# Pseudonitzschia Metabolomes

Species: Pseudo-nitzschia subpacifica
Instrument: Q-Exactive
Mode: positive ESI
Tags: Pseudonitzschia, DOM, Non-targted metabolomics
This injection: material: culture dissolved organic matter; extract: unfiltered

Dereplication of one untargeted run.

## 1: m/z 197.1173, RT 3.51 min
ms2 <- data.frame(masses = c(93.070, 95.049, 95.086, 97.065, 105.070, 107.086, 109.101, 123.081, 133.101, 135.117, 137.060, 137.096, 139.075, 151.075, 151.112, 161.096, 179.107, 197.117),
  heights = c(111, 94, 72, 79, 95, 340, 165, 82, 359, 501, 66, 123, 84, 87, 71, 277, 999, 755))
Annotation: Level 2: Loliolide | C11H16O3 | [M+H]+ | CC1(C)CC(O)CC2(C)OC(=O)C=C12.
Annotated peaks: 197.117: precursor; 179.107: C11H15O2+ (H2O lost); 161.096: C11H13O+ (2 H2O lost); 151.112: C10H15O+ (CH2O2 lost); 151.075: C9H11O2+ (C2H6O lost); 137.096: C9H13O+ (C2H4O2 lost); 137.060: C8H9O2+ (C3H8O lost); 135.117: C10H15+ (CH2O3 lost); 133.101: C10H13+ (CH2O2 + H2O lost); 123.081: C8H11O+ (C3H6O2 lost); 109.101: C8H13+ (C3H4O3 lost); 107.086: C8H11+ (C3H6O3 lost); 105.070: C8H9+ (C3H8O3 lost); 95.086: C7H11+; 95.049: C6H7O+; 93.070: C7H9+

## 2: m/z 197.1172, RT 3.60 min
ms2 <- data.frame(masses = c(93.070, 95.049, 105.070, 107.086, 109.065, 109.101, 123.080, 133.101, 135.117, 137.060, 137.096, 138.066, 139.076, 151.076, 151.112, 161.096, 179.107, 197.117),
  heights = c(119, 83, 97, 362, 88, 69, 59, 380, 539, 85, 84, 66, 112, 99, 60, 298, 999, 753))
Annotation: Putatively Loliolide (C11H16O3, [M+H]+): CC1(C)CC(O)CC2(C)OC(=O)C=C12.
Annotated peaks: 197.117: precursor; 179.107: C11H15O2+ (H2O lost); 161.096: C11H13O+ (2 H2O lost); 151.112: C10H15O+ (CH2O2 lost); 151.076: C9H11O2+ (C2H6O lost); 137.096: C9H13O+ (C2H4O2 lost); 137.060: C8H9O2+ (C3H8O lost); 135.117: C10H15+ (CH2O3 lost); 133.101: C10H13+ (CH2O2 + H2O lost); 123.080: C8H11O+ (C3H6O2 lost); 109.101: C8H13+ (C3H4O3 lost); 109.065: C7H9O+ (C4H8O2 lost); 107.086: C8H11+ (C3H6O3 lost); 105.070: C8H9+ (C3H8O3 lost); 95.049: C6H7O+; 93.070: C7H9+

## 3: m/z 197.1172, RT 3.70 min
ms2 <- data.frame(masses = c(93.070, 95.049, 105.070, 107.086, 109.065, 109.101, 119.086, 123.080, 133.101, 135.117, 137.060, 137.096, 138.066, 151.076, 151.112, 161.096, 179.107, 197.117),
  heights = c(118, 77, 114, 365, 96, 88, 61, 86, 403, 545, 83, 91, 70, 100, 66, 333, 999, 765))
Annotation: C11H16O3, seen as [M+H]+. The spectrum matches Loliolide, CC1(C)CC(O)CC2(C)OC(=O)C=C12 (MSI level 2).
Annotated peaks: 197.117: precursor; 179.107: C11H15O2+ (H2O lost); 161.096: C11H13O+ (2 H2O lost); 151.112: C10H15O+ (CH2O2 lost); 151.076: C9H11O2+ (C2H6O lost); 137.096: C9H13O+ (C2H4O2 lost); 137.060: C8H9O2+ (C3H8O lost); 135.117: C10H15+ (CH2O3 lost); 133.101: C10H13+ (CH2O2 + H2O lost); 123.080: C8H11O+ (C3H6O2 lost); 119.086: C9H11+ (C2H6O3 lost); 109.101: C8H13+ (C3H4O3 lost); 109.065: C7H9O+ (C4H8O2 lost); 107.086: C8H11+ (C3H6O3 lost); 105.070: C8H9+ (C3H8O3 lost); 95.049: C6H7O+; 93.070: C7H9+

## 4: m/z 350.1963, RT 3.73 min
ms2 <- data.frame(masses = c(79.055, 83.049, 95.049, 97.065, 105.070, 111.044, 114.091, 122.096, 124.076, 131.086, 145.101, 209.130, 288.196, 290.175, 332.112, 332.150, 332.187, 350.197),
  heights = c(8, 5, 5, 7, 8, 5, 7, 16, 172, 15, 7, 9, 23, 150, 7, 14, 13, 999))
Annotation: Tentative composition C19H28NO5+. Estimated probability 0.64.
Annotated peaks: 350.197: precursor; 290.175: C17H24NO3+ (C2H4O2 lost); 288.196: C18H26NO2+ (CH2O3 lost); 145.101: C11H13+; 131.086: C10H11+; 124.076: C7H10NO+; 122.096: C8H12N+; 105.070: C8H9+; 79.055: C6H7+

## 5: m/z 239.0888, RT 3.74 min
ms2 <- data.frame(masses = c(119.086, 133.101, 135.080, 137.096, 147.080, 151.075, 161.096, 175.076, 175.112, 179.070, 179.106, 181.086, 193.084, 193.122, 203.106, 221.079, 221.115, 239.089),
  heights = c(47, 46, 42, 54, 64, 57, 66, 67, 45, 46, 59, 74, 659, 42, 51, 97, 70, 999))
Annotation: Ion C10H16NaO5+, likely [M+Na]+ of C10H16O5; structure open. Estimated probability 0.91.
Annotated peaks: 239.089: precursor; 221.079: C10H14NaO4+ (H2O lost); 193.084: C9H14NaO3+ (CH2O2 lost); 181.086: C10H13O3+ (H3NaO2 lost); 179.070: C10H11O3+ (H5NaO2 lost); 151.075: C9H11O2+ (CH5NaO3 lost); 147.080: C10H11O+ (H5NaO4 lost); 137.096: C9H13O+; 135.080: C9H11O+; 119.086: C9H11+

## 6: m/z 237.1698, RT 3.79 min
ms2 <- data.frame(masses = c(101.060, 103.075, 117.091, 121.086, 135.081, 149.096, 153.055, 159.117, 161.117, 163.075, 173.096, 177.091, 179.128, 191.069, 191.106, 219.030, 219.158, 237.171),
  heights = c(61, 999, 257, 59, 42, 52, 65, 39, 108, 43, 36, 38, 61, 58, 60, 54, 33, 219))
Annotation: Ion C11H25O5+, likely [M+H]+ of C11H24O5; structure open. Estimated probability 0.97.
Annotated peaks: 237.171: precursor; 179.128: C8H19O4+ (C3H6O lost); 161.117: C8H17O3+ (C3H8O2 lost); 149.096: C10H13O+ (CH12O4 lost); 135.081: C9H11O+; 121.086: C5H13O3+; 117.091: C6H13O2+; 103.075: C5H11O2+; 101.060: C5H9O2+

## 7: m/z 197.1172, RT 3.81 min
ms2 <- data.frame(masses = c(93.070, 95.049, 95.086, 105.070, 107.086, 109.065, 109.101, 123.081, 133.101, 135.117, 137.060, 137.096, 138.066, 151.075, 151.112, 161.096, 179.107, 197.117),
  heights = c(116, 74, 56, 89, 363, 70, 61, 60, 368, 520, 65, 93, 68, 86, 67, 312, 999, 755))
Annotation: [M+H]+ of Loliolide (C11H16O3); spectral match. CC12CC(O)CC(C)(C)C1=CC(=O)O2.
Annotated peaks: 197.117: precursor; 179.107: C11H15O2+ (H2O lost); 161.096: C11H13O+ (2 H2O lost); 151.112: C10H15O+ (CH2O2 lost); 151.075: C9H11O2+ (C2H6O lost); 137.096: C9H13O+ (C2H4O2 lost); 137.060: C8H9O2+ (C3H8O lost); 135.117: C10H15+ (CH2O3 lost); 133.101: C10H13+ (CH2O2 + H2O lost); 123.081: C8H11O+ (C3H6O2 lost); 109.101: C8H13+ (C3H4O3 lost); 109.065: C7H9O+ (C4H8O2 lost); 107.086: C8H11+ (C3H6O3 lost); 105.070: C8H9+ (C3H8O3 lost); 95.086: C7H11+; 95.049: C6H7O+; 93.070: C7H9+

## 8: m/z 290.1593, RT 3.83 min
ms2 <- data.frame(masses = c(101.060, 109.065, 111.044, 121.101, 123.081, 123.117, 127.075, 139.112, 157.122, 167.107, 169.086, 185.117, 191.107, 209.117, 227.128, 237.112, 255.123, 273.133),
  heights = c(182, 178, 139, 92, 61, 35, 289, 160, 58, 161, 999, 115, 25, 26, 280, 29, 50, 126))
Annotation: Ion C13H24NO6+, likely [M+NH4]+ of C13H20O6; structure open. Estimated probability 0.92.
Annotated peaks: 273.133: C13H21O6+ (NH3 lost); 255.123: C13H19O5+ (H2O + NH3 lost); 227.128: C12H19O4+ (CH5NO2 lost); 185.117: C10H17O3+; 169.086: C9H13O3+; 167.107: C10H15O2+; 157.122: C9H17O2+; 139.112: C9H15O+; 127.075: C7H11O2+; 123.081: C8H11O+; 121.101: C9H13+; 111.044: C6H7O2+; 109.065: C7H9O+; 101.060: C5H9O2+
Candidates for C13H20O6 [M+NH4]+, with the chance of each: 6,8-dioxotridecanedioic acid, O=C(O)CCCCC(=O)CC(=O)CCCCC(=O)O 5%; CCC1CC(=O)OC(C)CC(=O)OC(C)CC(=O)O1 3%; CC(C)(CC(=O)CC(=O)CC(C)(C)C(=O)O)C(=O)O (in silico) 3%; other 89%

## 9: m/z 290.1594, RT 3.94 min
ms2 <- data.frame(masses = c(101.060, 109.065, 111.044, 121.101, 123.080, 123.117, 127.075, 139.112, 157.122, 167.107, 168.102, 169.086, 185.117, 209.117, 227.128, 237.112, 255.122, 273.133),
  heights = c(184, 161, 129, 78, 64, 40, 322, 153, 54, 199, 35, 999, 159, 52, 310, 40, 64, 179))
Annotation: Ion C13H24NO6+, likely [M+NH4]+ of C13H20O6; structure open. Estimated probability 0.92.
Annotated peaks: 273.133: C13H21O6+ (NH3 lost); 255.122: C13H19O5+ (H2O + NH3 lost); 237.112: C13H17O4+ (2 H2O + NH3 lost); 227.128: C12H19O4+ (CH5NO2 lost); 209.117: C12H17O3+ (CH7NO3 lost); 185.117: C10H17O3+; 169.086: C9H13O3+; 167.107: C10H15O2+; 157.122: C9H17O2+; 139.112: C9H15O+; 127.075: C7H11O2+; 123.080: C8H11O+; 121.101: C9H13+; 111.044: C6H7O2+; 109.065: C7H9O+; 101.060: C5H9O2+
Candidates for C13H20O6 [M+NH4]+, with the chance of each: 6,8-dioxotridecanedioic acid, O=C(O)CCCCC(=O)CC(=O)CCCCC(=O)O 5%; CCC1CC(=O)OC(C)CC(=O)OC(C)CC(=O)O1 3%; CC(C)(CC(=O)CC(=O)CC(C)(C)C(=O)O)C(=O)O (in silico) 3%; other 89%

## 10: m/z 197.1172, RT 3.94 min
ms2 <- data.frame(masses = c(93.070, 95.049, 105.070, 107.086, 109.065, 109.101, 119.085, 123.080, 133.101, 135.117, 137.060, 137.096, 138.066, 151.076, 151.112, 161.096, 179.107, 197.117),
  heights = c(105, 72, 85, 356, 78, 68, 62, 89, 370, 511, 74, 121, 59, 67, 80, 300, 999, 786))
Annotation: C11H16O3, seen as [M+H]+. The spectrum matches Loliolide, C1C(O)CC(C)(C)C2=CC(=O)OC12C (MSI level 2).
Annotated peaks: 197.117: precursor; 179.107: C11H15O2+ (H2O lost); 161.096: C11H13O+ (2 H2O lost); 151.112: C10H15O+ (CH2O2 lost); 151.076: C9H11O2+ (C2H6O lost); 137.096: C9H13O+ (C2H4O2 lost); 137.060: C8H9O2+ (C3H8O lost); 135.117: C10H15+ (CH2O3 lost); 133.101: C10H13+ (CH2O2 + H2O lost); 123.080: C8H11O+ (C3H6O2 lost); 119.085: C9H11+ (C2H6O3 lost); 109.101: C8H13+ (C3H4O3 lost); 109.065: C7H9O+ (C4H8O2 lost); 107.086: C8H11+ (C3H6O3 lost); 105.070: C8H9+ (C3H8O3 lost); 95.049: C6H7O+; 93.070: C7H9+

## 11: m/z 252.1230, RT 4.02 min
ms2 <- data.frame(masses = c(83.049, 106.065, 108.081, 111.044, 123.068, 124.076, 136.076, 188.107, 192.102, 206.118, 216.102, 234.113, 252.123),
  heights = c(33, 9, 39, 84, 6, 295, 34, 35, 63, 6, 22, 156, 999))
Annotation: Composition C13H18NO4+; not identified further. Estimated probability 1.00.
Annotated peaks: 252.123: precursor; 234.113: C13H16NO3+ (H2O lost); 216.102: C13H14NO2+ (2 H2O lost); 192.102: C11H14NO2+ (C2H4O2 lost); 188.107: C12H14NO+ (CH2O2 + H2O lost); 136.076: C8H10NO+; 124.076: C7H10NO+; 111.044: C6H7O2+; 108.081: C7H10N+; 83.049: C5H7O+

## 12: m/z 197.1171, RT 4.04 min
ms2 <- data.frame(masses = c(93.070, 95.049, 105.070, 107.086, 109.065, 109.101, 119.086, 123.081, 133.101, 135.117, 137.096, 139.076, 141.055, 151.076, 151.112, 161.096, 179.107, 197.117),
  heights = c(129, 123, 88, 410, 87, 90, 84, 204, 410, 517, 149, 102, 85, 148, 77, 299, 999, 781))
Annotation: [M+H]+ of Loliolide (C11H16O3); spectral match. CC1(C)CC(O)CC2(C)OC(=O)C=C12.
Annotated peaks: 197.117: precursor; 179.107: C11H15O2+ (H2O lost); 161.096: C11H13O+ (2 H2O lost); 151.112: C10H15O+ (CH2O2 lost); 151.076: C9H11O2+ (C2H6O lost); 137.096: C9H13O+ (C2H4O2 lost); 135.117: C10H15+ (CH2O3 lost); 133.101: C10H13+ (CH2O2 + H2O lost); 123.081: C8H11O+ (C3H6O2 lost); 119.086: C9H11+ (C2H6O3 lost); 109.101: C8H13+ (C3H4O3 lost); 109.065: C7H9O+ (C4H8O2 lost); 107.086: C8H11+ (C3H6O3 lost); 105.070: C8H9+ (C3H8O3 lost); 95.049: C6H7O+; 93.070: C7H9+

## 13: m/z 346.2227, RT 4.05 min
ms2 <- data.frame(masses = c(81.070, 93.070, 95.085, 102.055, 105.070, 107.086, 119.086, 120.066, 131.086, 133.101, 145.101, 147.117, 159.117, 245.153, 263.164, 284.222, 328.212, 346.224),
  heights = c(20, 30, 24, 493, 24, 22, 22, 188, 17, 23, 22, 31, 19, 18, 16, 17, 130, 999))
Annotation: Ion C17H32NO6+, likely [M+H]+ of C17H31NO6; structure open. Estimated probability 0.75.
Annotated peaks: 346.224: precursor; 328.212: C17H30NO5+ (H2O lost); 147.117: C11H15+; 145.101: C11H13+; 133.101: C10H13+; 120.066: C4H10NO3+; 119.086: C9H11+; 107.086: C8H11+; 105.070: C8H9+; 102.055: C4H8NO2+; 95.085: C7H11+; 93.070: C7H9+; 81.070: C6H9+

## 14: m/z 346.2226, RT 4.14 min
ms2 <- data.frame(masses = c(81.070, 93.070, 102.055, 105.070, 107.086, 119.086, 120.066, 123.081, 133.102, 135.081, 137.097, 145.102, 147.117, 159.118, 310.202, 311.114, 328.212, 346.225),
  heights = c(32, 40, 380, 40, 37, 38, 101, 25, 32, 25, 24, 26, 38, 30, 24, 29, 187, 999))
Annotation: Not annotated.

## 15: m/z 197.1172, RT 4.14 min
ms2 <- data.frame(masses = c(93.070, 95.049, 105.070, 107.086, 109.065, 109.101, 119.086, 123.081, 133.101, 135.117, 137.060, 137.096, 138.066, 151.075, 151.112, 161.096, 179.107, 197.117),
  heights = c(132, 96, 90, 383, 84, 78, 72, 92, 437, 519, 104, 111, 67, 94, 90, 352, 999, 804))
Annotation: Level 2: Loliolide | C11H16O3 | [M+H]+ | CC1(C)CC(O)CC2(C)OC(=O)C=C12.
Annotated peaks: 197.117: precursor; 179.107: C11H15O2+ (H2O lost); 161.096: C11H13O+ (2 H2O lost); 151.112: C10H15O+ (CH2O2 lost); 151.075: C9H11O2+ (C2H6O lost); 137.096: C9H13O+ (C2H4O2 lost); 137.060: C8H9O2+ (C3H8O lost); 135.117: C10H15+ (CH2O3 lost); 133.101: C10H13+ (CH2O2 + H2O lost); 123.081: C8H11O+ (C3H6O2 lost); 119.086: C9H11+ (C2H6O3 lost); 109.101: C8H13+ (C3H4O3 lost); 109.065: C7H9O+ (C4H8O2 lost); 107.086: C8H11+ (C3H6O3 lost); 105.070: C8H9+ (C3H8O3 lost); 95.049: C6H7O+; 93.070: C7H9+

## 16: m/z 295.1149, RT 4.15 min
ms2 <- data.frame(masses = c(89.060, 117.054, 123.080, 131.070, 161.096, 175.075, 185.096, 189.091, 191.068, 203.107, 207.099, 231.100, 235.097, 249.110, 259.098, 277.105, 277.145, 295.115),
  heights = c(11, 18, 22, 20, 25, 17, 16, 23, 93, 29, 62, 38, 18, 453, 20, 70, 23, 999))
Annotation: Composition C13H20NaO6+; not identified further. This ion alone may not settle the call. Estimated probability 0.93.
Annotated peaks: 295.115: precursor; 277.105: C13H18NaO5+ (H2O lost); 249.110: C12H18NaO4+ (CH2O2 lost); 207.099: C10H16NaO3+ (C3H4O3 lost); 203.107: C13H15O2+ (H5NaO4 lost); 191.068: C9H12NaO3+; 189.091: C12H13O2+; 161.096: C11H13O+; 131.070: C6H11O3+; 123.080: C8H11O+

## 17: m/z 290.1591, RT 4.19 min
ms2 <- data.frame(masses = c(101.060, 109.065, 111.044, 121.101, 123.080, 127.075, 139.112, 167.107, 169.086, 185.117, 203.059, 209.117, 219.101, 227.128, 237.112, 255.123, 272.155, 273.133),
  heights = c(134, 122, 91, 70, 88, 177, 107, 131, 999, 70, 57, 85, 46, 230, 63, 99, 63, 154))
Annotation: Ion C13H24NO6+, likely [M+NH4]+ of C13H20O6; structure open. Estimated probability 0.91.
Annotated peaks: 273.133: C13H21O6+ (NH3 lost); 255.123: C13H19O5+ (H2O + NH3 lost); 237.112: C13H17O4+ (2 H2O + NH3 lost); 227.128: C12H19O4+ (CH5NO2 lost); 219.101: C13H15O3+ (H9NO3 lost); 209.117: C12H17O3+ (CH7NO3 lost); 185.117: C10H17O3+; 169.086: C9H13O3+; 167.107: C10H15O2+; 139.112: C9H15O+; 127.075: C7H11O2+; 123.080: C8H11O+; 121.101: C9H13+; 111.044: C6H7O2+; 109.065: C7H9O+; 101.060: C5H9O2+
Candidates for C13H20O6 [M+NH4]+, with the chance of each: 6,8-dioxotridecanedioic acid, O=C(O)CCCCC(=O)CC(=O)CCCCC(=O)O 5%; CCC1CC(=O)OC(C)CC(=O)OC(C)CC(=O)O1 3%; CC(C)(CC(=O)CC(=O)CC(C)(C)C(=O)O)C(=O)O (in silico) 3%; other 89%

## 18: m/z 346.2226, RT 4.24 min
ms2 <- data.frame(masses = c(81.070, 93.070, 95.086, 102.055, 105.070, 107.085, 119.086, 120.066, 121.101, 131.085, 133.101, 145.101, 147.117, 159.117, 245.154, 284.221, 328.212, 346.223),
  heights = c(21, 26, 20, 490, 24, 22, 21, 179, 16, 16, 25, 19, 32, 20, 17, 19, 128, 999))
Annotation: Ion C17H32NO6+, likely [M+H]+ of C17H31NO6; structure open. Estimated probability 0.75.
Annotated peaks: 346.223: precursor; 328.212: C17H30NO5+ (H2O lost); 159.117: C12H15+; 147.117: C11H15+; 133.101: C10H13+; 120.066: C4H10NO3+; 119.086: C9H11+; 107.085: C8H11+; 105.070: C8H9+; 102.055: C4H8NO2+; 95.086: C7H11+; 93.070: C7H9+; 81.070: C6H9+

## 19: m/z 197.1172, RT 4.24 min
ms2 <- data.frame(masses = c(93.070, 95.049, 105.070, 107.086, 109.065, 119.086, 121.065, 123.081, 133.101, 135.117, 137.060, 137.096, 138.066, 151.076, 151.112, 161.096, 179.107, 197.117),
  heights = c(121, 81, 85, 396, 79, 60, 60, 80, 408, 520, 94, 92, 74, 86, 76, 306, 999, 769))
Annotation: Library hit: Loliolide; C11H16O3; [M+H]+; OC1CC(C)(C)C2=CC(=O)OC2(C)C1.
Annotated peaks: 197.117: precursor; 179.107: C11H15O2+ (H2O lost); 161.096: C11H13O+ (2 H2O lost); 151.112: C10H15O+ (CH2O2 lost); 151.076: C9H11O2+ (C2H6O lost); 137.096: C9H13O+ (C2H4O2 lost); 137.060: C8H9O2+ (C3H8O lost); 135.117: C10H15+ (CH2O3 lost); 133.101: C10H13+ (CH2O2 + H2O lost); 123.081: C8H11O+ (C3H6O2 lost); 121.065: C8H9O+ (C3H8O2 lost); 119.086: C9H11+ (C2H6O3 lost); 109.065: C7H9O+ (C4H8O2 lost); 107.086: C8H11+ (C3H6O3 lost); 105.070: C8H9+ (C3H8O3 lost); 95.049: C6H7O+; 93.070: C7H9+

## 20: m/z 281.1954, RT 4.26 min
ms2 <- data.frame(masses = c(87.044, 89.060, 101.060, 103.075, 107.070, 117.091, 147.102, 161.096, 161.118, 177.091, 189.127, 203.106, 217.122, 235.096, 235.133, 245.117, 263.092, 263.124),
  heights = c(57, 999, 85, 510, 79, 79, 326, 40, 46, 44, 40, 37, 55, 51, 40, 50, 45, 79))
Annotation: Ion C13H29O6+, likely [M+H]+ of C13H28O6; structure open. Estimated probability 0.99.
Annotated peaks: 161.118: C8H17O3+; 147.102: C7H15O3+; 117.091: C6H13O2+; 107.070: C4H11O3+; 103.075: C5H11O2+; 101.060: C5H9O2+; 89.060: C4H9O2+; 87.044: C4H7O2+
